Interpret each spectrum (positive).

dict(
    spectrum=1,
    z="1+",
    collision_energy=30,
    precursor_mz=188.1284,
    msms={55.0547: 3, 67.0543: 3, 83.0856: (9, "C6H11+"), 97.1013: (16, "C7H13+"), 107.0857: (21, "C8H11+"), 124.1123: (7, "C8H14N+"), 125.0962: (27, "C8H13O+"), 135.0805: (19, "C9H11O+"), 142.1228: (21, "C8H16NO+"), 152.1071: (5, "C9H14NO+"), 153.0911: (16, "C9H13O2+"), 170.1178: (100, "C9H16NO2+")}
)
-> Likely formula C9H17NO3 ([M+H]+, ion C9H18NO3+). Likely class: Fatty Acyls. RT 0.1 min.
Chance of each structure for C9H17NO3 [M+H]+: 9-amino-9-oxononanoic acid, NC(=O)CCCCCCCC(=O)O (0.35); 8-amino-7-oxononanoic acid, CC(N)C(=O)CCCCCC(=O)O (0.07); 8-amino-2-methyl-8-oxooctanoic acid, CC(CCCCCC(N)=O)C(=O)O (0.05); not listed (0.53)

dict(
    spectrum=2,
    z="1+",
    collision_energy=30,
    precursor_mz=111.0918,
    msms={70.0653: (10, "C4H8N+"), 96.0682: 5, 106.9120: 1, 111.0918: (100, "C6H11N2+ (precursor)")}
)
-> Ion formula C6H11N2+; adduct and structure open. RT 0.1 min.

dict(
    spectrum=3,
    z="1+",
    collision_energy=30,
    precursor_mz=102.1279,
    msms={58.0655: (7, "C3H8N+"), 72.0809: (3, "C4H10N+"), 74.0965: (16, "C4H12N+"), 102.1279: (100, "C6H16N+ (precursor)")}
)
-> Likely formula C6H15N ([M+H]+, ion C6H16N+). Likely class: Organonitrogen compounds. RT 0.2 min.
Chance of each structure for C6H15N [M+H]+: Triethylamine, CCN(CC)CC (0.45); not listed (0.55)

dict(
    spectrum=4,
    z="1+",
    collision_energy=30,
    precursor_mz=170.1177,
    msms={55.0546: (26, "C4H7+"), 57.0702: (10, "C4H9+"), 67.0544: (22, "C5H7+"), 69.0338: (8, "C4H5O+"), 69.0701: (6, "C5H9+"), 79.0543: (26, "C6H7+"), 81.0700: (11, "C6H9+"), 83.0856: (64, "C6H11+"), 86.0602: (13, "C4H8NO+"), 93.0701: (18, "C7H9+"), 97.1013: (96, "C7H13+"), 100.0756: (8, "C5H10NO+"), 100.1122: (10, "C6H14N+"), 107.0856: (82, "C8H11+"), 109.1014: (11, "C8H13+"), 124.1122: (38, "C8H14N+"), 125.0962: (100, "C8H13O+"), 135.0805: (47, "C9H11O+"), 142.1228: (42, "C8H16NO+"), 152.1069: (9, "C9H14NO+"), 153.0911: (23, "C9H13O2+"), 170.1174: (85, "C9H16NO2+ (precursor)")}
)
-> Ion formula C9H16NO2+; adduct and structure open. RT 0.2 min.

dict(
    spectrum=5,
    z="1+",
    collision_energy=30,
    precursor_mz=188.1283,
    msms={67.0546: (5, "C5H7+"), 79.0543: (4, "C6H7+"), 83.0858: (8, "C6H11+"), 97.1013: (19, "C7H13+"), 107.0857: (20, "C8H11+"), 124.1123: (7, "C8H14N+"), 125.0962: (27, "C8H13O+"), 135.0806: (19, "C9H11O+"), 142.1228: (19, "C8H16NO+"), 152.1071: (5, "C9H14NO+"), 153.0913: (13, "C9H13O2+"), 170.1178: (100, "C9H16NO2+"), 171.1016: (3, "C9H15O3+")}
)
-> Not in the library, but it fragments like Azelaic acid (O=C(O)CCCCCCCC(=O)O) offset by -0.9840 = +HN -O. (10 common, 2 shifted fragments) Ion C9H18NO3+, neutral C9H17NO3. Most simply O replaced by NH (such as acid to amide), position undetermined. The link is tentative. RT 0.2 min.

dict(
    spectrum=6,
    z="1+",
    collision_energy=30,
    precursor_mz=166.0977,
    msms={124.0872: (100, "C6H10N3+"), 125.0712: (9, "C6H9N2O+"), 166.0980: (40, "C8H12N3O+ (precursor)")}
)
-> Likely formula C8H11N3O ([M+H]+, ion C8H12N3O+). RT 0.2 min.

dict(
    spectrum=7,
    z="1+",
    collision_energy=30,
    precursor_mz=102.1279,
    msms={58.0655: (7, "C3H8N+"), 72.0810: (3, "C4H10N+"), 74.0965: (15, "C4H12N+"), 102.1279: (100, "C6H16N+ (precursor)")}
)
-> Likely formula C6H15N ([M+H]+, ion C6H16N+). Likely class: Organonitrogen compounds. RT 0.2 min.
Chance of each structure for C6H15N [M+H]+: Triethylamine, CCN(CC)CC (0.45); not listed (0.55)

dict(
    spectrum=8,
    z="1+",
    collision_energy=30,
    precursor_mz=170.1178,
    msms={55.0546: (29, "C4H7+"), 57.0703: (10, "C4H9+"), 67.0545: (24, "C5H7+"), 69.0338: (7, "C4H5O+"), 69.0700: (6, "C5H9+"), 79.0543: (26, "C6H7+"), 81.0700: (10, "C6H9+"), 83.0856: (61, "C6H11+"), 86.0601: (14, "C4H8NO+"), 93.0700: (16, "C7H9+"), 97.1013: (100, "C7H13+"), 100.0759: (6, "C5H10NO+"), 100.1121: (10, "C6H14N+"), 107.0856: (83, "C8H11+"), 109.1013: (11, "C8H13+"), 124.1123: (44, "C8H14N+"), 125.0963: (97, "C8H13O+"), 135.0805: (44, "C9H11O+"), 142.1228: (49, "C8H16NO+"), 152.1073: (7, "C9H14NO+"), 153.0912: (23, "C9H13O2+"), 170.1175: (85, "C9H16NO2+ (precursor)")}
)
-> Ion formula C9H16NO2+; adduct and structure open. RT 0.2 min.

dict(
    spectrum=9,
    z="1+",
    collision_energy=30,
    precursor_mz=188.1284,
    msms={55.0547: 3, 79.0543: 3, 83.0856: (9, "C6H11+"), 97.1014: (17, "C7H13+"), 107.0857: (19, "C8H11+"), 124.1123: (7, "C8H14N+"), 125.0963: (26, "C8H13O+"), 135.0806: (19, "C9H11O+"), 142.1229: (22, "C8H16NO+"), 152.1072: (5, "C9H14NO+"), 153.0912: (17, "C9H13O2+"), 170.1178: (100, "C9H16NO2+"), 171.1019: 4}
)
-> Likely formula C9H17NO3 ([M+H]+, ion C9H18NO3+). Likely class: Fatty Acyls. RT 0.2 min.
Chance of each structure for C9H17NO3 [M+H]+: 9-amino-9-oxononanoic acid, NC(=O)CCCCCCCC(=O)O (0.35); 8-amino-7-oxononanoic acid, CC(N)C(=O)CCCCCC(=O)O (0.07); 8-amino-2-methyl-8-oxooctanoic acid, CC(CCCCCC(N)=O)C(=O)O (0.05); not listed (0.53)

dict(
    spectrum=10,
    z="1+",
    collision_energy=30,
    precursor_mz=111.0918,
    msms={70.0653: (7, "C4H8N+"), 73.1054: 1, 84.0810: (1, "C5H10N+"), 93.8697: 1, 96.0684: 5, 111.0918: (100, "C6H11N2+ (precursor)")}
)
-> Ion formula C6H11N2+; adduct and structure open. RT 0.2 min.

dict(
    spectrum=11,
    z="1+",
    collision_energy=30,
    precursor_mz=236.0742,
    msms={89.8929: 9, 141.0008: (14, "C6H5O2S+"), 202.0482: 10, 219.0486: (100, "C12H11O2S+")}
)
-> Ion formula C12H14NO2S+; adduct and structure open. RT 0.2 min.

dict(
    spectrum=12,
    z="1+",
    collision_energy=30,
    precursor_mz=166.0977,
    msms={124.0871: (100, "C6H10N3+"), 125.0708: (9, "C6H9N2O+"), 166.0980: (38, "C8H12N3O+ (precursor)")}
)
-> Likely formula C8H11N3O ([M+H]+, ion C8H12N3O+). Likely class: Organonitrogen compounds. RT 0.2 min.
Chance of each structure for C8H11N3O [M+H]+: N-(2,5-dimethylpyrimidin-4-yl)acetamide, CC(=O)Nc1nc(C)ncc1C (in silico) (0.08); N-(2,6-dimethylpyrimidin-4-yl)acetamide, CC(=O)Nc1cc(C)nc(C)n1 (in silico) (0.06); N-(4,6-dimethylpyrimidin-2-yl)acetamide, CC(=O)Nc1nc(C)cc(C)n1 (0.06); not listed (0.80)

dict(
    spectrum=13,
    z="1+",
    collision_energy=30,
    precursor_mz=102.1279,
    msms={58.0655: (7, "C3H8N+"), 72.0809: (3, "C4H10N+"), 74.0965: (17, "C4H12N+"), 102.1279: (100, "C6H16N+ (precursor)")}
)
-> Likely formula C6H15N ([M+H]+, ion C6H16N+). Likely class: Organonitrogen compounds. RT 0.3 min.
Chance of each structure for C6H15N [M+H]+: Triethylamine, CCN(CC)CC (0.45); not listed (0.55)

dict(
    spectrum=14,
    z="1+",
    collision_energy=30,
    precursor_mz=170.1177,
    msms={55.0546: (31, "C4H7+"), 57.0702: (10, "C4H9+"), 67.0544: (22, "C5H7+"), 69.0337: (9, "C4H5O+"), 69.0700: (5, "C5H9+"), 79.0544: (26, "C6H7+"), 81.0701: (12, "C6H9+"), 83.0857: (68, "C6H11+"), 86.0601: (12, "C4H8NO+"), 93.0700: (18, "C7H9+"), 97.1013: (100, "C7H13+"), 100.0758: (6, "C5H10NO+"), 100.1122: (11, "C6H14N+"), 107.0857: (86, "C8H11+"), 109.1013: (9, "C8H13+"), 124.1122: (40, "C8H14N+"), 125.0963: (100, "C8H13O+"), 135.0806: (44, "C9H11O+"), 142.1229: (45, "C8H16NO+"), 152.1067: (8, "C9H14NO+"), 153.0912: (23, "C9H13O2+"), 170.1176: (84, "C9H16NO2+ (precursor)")}
)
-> Ion formula C9H16NO2+; adduct and structure open. RT 0.3 min.

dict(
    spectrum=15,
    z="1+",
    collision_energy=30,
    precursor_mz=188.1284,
    msms={55.0546: (4, "C4H7+"), 67.0544: (5, "C5H7+"), 83.0857: (10, "C6H11+"), 93.0699: (4, "C7H9+"), 97.1013: (17, "C7H13+"), 107.0857: (21, "C8H11+"), 124.1123: (8, "C8H14N+"), 125.0963: (30, "C8H13O+"), 135.0805: (18, "C9H11O+"), 142.1229: (20, "C8H16NO+"), 152.1075: (6, "C9H14NO+"), 153.0912: (15, "C9H13O2+"), 170.1177: (100, "C9H16NO2+"), 171.1016: (3, "C9H15O3+")}
)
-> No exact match. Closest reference: Azelaic acid, O=C(O)CCCCCCCC(=O)O ([M+H]+ 189.1121), shifted by -0.9840 (+HN -O). (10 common, 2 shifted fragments) So [M+H]+ of C9H17NO3. Likely change: O replaced by NH (such as acid to amide). The link is tentative. RT 0.3 min.

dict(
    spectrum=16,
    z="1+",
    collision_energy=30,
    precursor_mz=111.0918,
    msms={70.0652: (8, "C4H8N+"), 83.0604: (1, "C4H7N2+"), 95.9131: 1, 96.0684: 2, 111.0918: (100, "C6H11N2+ (precursor)")}
)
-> Ion formula C6H11N2+; adduct and structure open. RT 0.3 min.

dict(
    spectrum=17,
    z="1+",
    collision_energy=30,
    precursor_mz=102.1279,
    msms={58.0655: (6, "C3H8N+"), 72.0809: (3, "C4H10N+"), 74.0965: (18, "C4H12N+"), 102.1279: (100, "C6H16N+ (precursor)")}
)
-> Likely formula C6H15N ([M+H]+, ion C6H16N+). Likely class: Organonitrogen compounds. RT 0.3 min.
Chance of each structure for C6H15N [M+H]+: Triethylamine, CCN(CC)CC (0.45); not listed (0.55)

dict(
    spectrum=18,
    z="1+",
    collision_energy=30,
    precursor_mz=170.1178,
    msms={55.0546: (30, "C4H7+"), 57.0702: (10, "C4H9+"), 67.0544: (21, "C5H7+"), 69.0338: (9, "C4H5O+"), 79.0543: (27, "C6H7+"), 81.0701: (11, "C6H9+"), 83.0856: (58, "C6H11+"), 86.0601: (11, "C4H8NO+"), 93.0700: (18, "C7H9+"), 97.1013: (100, "C7H13+"), 100.0759: (7, "C5H10NO+"), 100.1122: (13, "C6H14N+"), 107.0856: (84, "C8H11+"), 109.1013: (11, "C8H13+"), 111.0807: (5, "C7H11O+"), 124.1122: (41, "C8H14N+"), 125.0962: (99, "C8H13O+"), 135.0805: (44, "C9H11O+"), 142.1228: (46, "C8H16NO+"), 152.1075: (7, "C9H14NO+"), 153.0910: (24, "C9H13O2+"), 170.1174: (85, "C9H16NO2+ (precursor)")}
)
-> Ion formula C9H16NO2+; adduct and structure open. RT 0.3 min.

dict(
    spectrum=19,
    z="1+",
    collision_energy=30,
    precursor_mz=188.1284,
    msms={55.0546: (5, "C4H7+"), 67.0544: (5, "C5H7+"), 83.0856: (9, "C6H11+"), 97.1013: (19, "C7H13+"), 107.0857: (22, "C8H11+"), 124.1122: (10, "C8H14N+"), 125.0962: (27, "C8H13O+"), 135.0806: (17, "C9H11O+"), 142.1228: (19, "C8H16NO+"), 152.1069: (6, "C9H14NO+"), 153.0911: (17, "C9H13O2+"), 170.1177: (100, "C9H16NO2+"), 171.1017: 3}
)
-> Likely formula C9H17NO3 ([M+H]+, ion C9H18NO3+). Likely class: Fatty Acyls. RT 0.3 min.
Chance of each structure for C9H17NO3 [M+H]+: 9-amino-9-oxononanoic acid, NC(=O)CCCCCCCC(=O)O (0.35); 8-amino-7-oxononanoic acid, CC(N)C(=O)CCCCCC(=O)O (0.07); 8-amino-2-methyl-8-oxooctanoic acid, CC(CCCCCC(N)=O)C(=O)O (0.05); not listed (0.53)

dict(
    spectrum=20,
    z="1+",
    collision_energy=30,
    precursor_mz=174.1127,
    msms={83.0853: (14, "C6H11+"), 111.0804: (49, "C7H11O+"), 128.1068: (45, "C7H14NO+"), 139.0754: (71, "C8H11O2+"), 156.1020: (100, "C8H14NO2+"), 174.1126: (25, "C8H16NO3+ (precursor)")}
)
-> Likely formula C8H15NO3 ([M+H]+, ion C8H16NO3+). RT 0.3 min.

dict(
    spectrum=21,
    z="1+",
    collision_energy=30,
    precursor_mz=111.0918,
    msms={58.0771: 1, 64.0030: 1, 70.0654: (11, "C4H8N+"), 96.0682: 5, 111.0919: (100, "C6H11N2+ (precursor)")}
)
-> Ion formula C6H11N2+; adduct and structure open. RT 0.4 min.

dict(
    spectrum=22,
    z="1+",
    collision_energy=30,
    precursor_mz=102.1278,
    msms={58.0654: (7, "C3H8N+"), 72.0810: (3, "C4H10N+"), 74.0965: (17, "C4H12N+"), 102.1279: (100, "C6H16N+ (precursor)")}
)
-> Likely formula C6H15N ([M+H]+, ion C6H16N+). Likely class: Organonitrogen compounds. RT 0.4 min.
Chance of each structure for C6H15N [M+H]+: Triethylamine, CCN(CC)CC (0.45); not listed (0.55)

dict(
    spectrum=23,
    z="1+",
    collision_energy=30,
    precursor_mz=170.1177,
    msms={55.0182: (6, "C3H3O+"), 55.0546: (31, "C4H7+"), 57.0702: (10, "C4H9+"), 67.0545: (23, "C5H7+"), 69.0337: (10, "C4H5O+"), 79.0543: (29, "C6H7+"), 81.0700: (13, "C6H9+"), 83.0856: (71, "C6H11+"), 86.0602: (11, "C4H8NO+"), 93.0701: (20, "C7H9+"), 97.1013: (100, "C7H13+"), 100.0759: (7, "C5H10NO+"), 100.1122: (9, "C6H14N+"), 107.0856: (86, "C8H11+"), 109.1014: (13, "C8H13+"), 124.1122: (44, "C8H14N+"), 125.0962: (99, "C8H13O+"), 135.0805: (47, "C9H11O+"), 142.1228: (44, "C8H16NO+"), 152.1076: (9, "C9H14NO+"), 153.0912: (24, "C9H13O2+"), 170.1177: (90, "C9H16NO2+ (precursor)")}
)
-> Ion formula C9H16NO2+; adduct and structure open. RT 0.4 min.

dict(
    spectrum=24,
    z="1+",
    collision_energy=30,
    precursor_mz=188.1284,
    msms={67.0544: (4, "C5H7+"), 79.0543: (4, "C6H7+"), 83.0856: (8, "C6H11+"), 97.1012: (18, "C7H13+"), 107.0855: (20, "C8H11+"), 124.1122: (8, "C8H14N+"), 125.0962: (28, "C8H13O+"), 135.0805: (21, "C9H11O+"), 142.1227: (19, "C8H16NO+"), 152.1069: (6, "C9H14NO+"), 153.0910: (21, "C9H13O2+"), 170.1177: (100, "C9H16NO2+")}
)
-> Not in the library, but it fragments like Azelaic acid (O=C(O)CCCCCCCC(=O)O) offset by -0.9840 = +HN -O. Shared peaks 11, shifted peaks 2. That gives C9H17NO3 ([M+H]+). Likely change: O replaced by NH (such as acid to amide). Treat the relationship as a lead only. RT 0.4 min.

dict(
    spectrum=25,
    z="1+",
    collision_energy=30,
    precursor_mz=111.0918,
    msms={55.0237: 1, 70.0652: (10, "C4H8N+"), 84.0809: (1, "C5H10N+"), 96.0682: 2, 111.0918: (100, "C6H11N2+ (precursor)")}
)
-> Ion formula C6H11N2+; adduct and structure open. RT 0.4 min.

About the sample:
Organism or sample type: Arabidopsis thaliana
Mass spectrometer: Thermo Q Exactive HF hybrid Orbitrap
Material: plant tissue
Method: HILIC amide, positive mode
Project: Arabidopsis Nit1 knockout metabolomics
